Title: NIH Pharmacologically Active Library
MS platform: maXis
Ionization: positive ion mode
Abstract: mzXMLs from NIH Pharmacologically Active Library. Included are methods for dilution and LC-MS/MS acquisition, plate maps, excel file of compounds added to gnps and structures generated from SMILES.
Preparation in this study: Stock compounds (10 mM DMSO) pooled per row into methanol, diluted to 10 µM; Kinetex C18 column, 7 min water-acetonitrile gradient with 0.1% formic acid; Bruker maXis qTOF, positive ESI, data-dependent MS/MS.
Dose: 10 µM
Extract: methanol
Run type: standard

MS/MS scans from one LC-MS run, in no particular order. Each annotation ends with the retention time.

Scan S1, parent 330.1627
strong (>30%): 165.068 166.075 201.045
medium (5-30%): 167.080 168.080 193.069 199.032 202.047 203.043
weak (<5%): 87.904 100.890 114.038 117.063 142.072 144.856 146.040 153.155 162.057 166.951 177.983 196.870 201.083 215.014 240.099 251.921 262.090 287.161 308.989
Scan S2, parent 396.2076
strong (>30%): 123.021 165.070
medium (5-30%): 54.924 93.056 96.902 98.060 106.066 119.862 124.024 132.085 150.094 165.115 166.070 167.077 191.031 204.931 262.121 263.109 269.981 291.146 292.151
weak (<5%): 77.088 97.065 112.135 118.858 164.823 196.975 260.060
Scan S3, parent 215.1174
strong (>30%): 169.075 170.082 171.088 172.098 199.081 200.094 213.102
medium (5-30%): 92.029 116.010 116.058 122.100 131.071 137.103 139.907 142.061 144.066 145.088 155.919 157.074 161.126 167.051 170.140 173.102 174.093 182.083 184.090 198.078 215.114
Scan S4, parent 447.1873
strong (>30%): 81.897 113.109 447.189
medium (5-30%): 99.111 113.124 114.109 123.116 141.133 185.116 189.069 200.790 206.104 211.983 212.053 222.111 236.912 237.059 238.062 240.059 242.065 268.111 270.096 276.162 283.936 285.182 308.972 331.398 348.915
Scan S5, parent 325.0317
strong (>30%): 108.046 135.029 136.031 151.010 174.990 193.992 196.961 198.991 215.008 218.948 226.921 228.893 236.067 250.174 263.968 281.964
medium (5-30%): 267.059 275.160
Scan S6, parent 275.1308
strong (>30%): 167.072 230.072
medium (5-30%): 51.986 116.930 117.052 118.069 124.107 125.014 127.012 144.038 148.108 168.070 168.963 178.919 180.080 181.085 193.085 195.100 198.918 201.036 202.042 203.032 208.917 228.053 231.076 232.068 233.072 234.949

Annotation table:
S1 (330.1627): Ion formula C20H25ClNO+; adduct and structure open. Class: Benzene and substituted derivatives. RT 269 s.
Fragment ions: 201.045 = C13H10Cl+ | 199.032 = C13H8Cl+ | 165.068 = C13H9+
S2 (396.2076): C23H26FN3O2, seen as [M+H]+; assigned to Spiperone, O=C(CCCN1CCC2(CC1)C(=O)NCN2c1ccccc1)c1ccc(F)cc1. Class: Organooxygen compounds. Estimated probability 1.00. RT 237 s.
Fragment ions: 292.151 = C20H19FN+ | 291.146 = C19H19N2O+ | 150.094 = C6H13FNO2+ | 98.060 = C5H8NO+ | 97.065 = C6H9O+
Structure candidates for C23H26FN3O2 [M+H]+, most likely first: Spiperone, O=C(CCCN1CCC2(CC1)C(=O)NCN2c1ccccc1)c1ccc(F)cc1: 1.00 | not listed: 0.00
S3 (215.1174): Ion formula C13H15N2O+; adduct and structure open. Estimated probability 0.97. RT 200 s.
Fragment ions: 174.093 = C11H12NO+ | 169.075 = C11H9N2+ | 157.074 = C10H9N2+
Structure candidates for C13H14N2O [M+H]+, most likely first: harmaline, COc1ccc2c3c([nH]c2c1)C(C)=NCC3: 0.25 | COc1ccc2nc3c(nc2c1)CCCC3: 0.15 | 6-Methoxyharmalan, COc1ccc2[nH]c3c(c2c1)CCN=C3C: 0.08 | not listed: 0.52
S4 (447.1873): C22H30N4O2S2, seen as [M+H]+; assigned to Thioproperazine, CN1CCN(CCCN2c3ccccc3Sc3ccc(S(=O)(=O)N(C)C)cc32)CC1. Estimated probability 1.00. RT 241 s.
Fragment ions: 447.189 = C22H31N4O2S2+ precursor | 285.182 = C19H25O2+ | 211.983 = C8H6NO2S2+ | 123.116 = C9H15+ | 113.109 = C6H13N2+ from *CN1CCN(C)CC1
Structure candidates for C22H30N4O2S2 [M+H]+, most likely first: Thioproperazine, CN1CCN(CCCN2c3ccccc3Sc3ccc(S(=O)(=O)N(C)C)cc32)CC1: 1.00 | not listed: 0.00
S5 (325.0317): C10H16N2O4S3, seen as [M+H]+; assigned to Dorzolamide, CCNC1CC(C)S(=O)(=O)c2sc(S(N)(=O)=O)cc21. RT 53 s.
Fragment ions: 198.991 = C5H11O2S3+ | 193.992 = C5H8NO3S2+ | 174.990 = C6H7O2S2+ | 135.029 = C5H11S2+ | 108.046 = C3H10NOS+
Structure candidates for C10H16N2O4S3 [M+H]+, most likely first: Dorzolamide, CCNC1CC(C)S(=O)(=O)c2sc(S(N)(=O)=O)cc21: 0.95 | not listed: 0.05
S6 (275.1308): [M+H]+ of C16H19ClN2: chlorpheniramine, CN(C)CCC(c1ccc(Cl)cc1)c1ccccn1, or an isomer much like it. Estimated probability 1.00. RT 205 s.
Fragment ions: 230.072 = C14H13ClN+ | 125.014 = C7H6Cl+
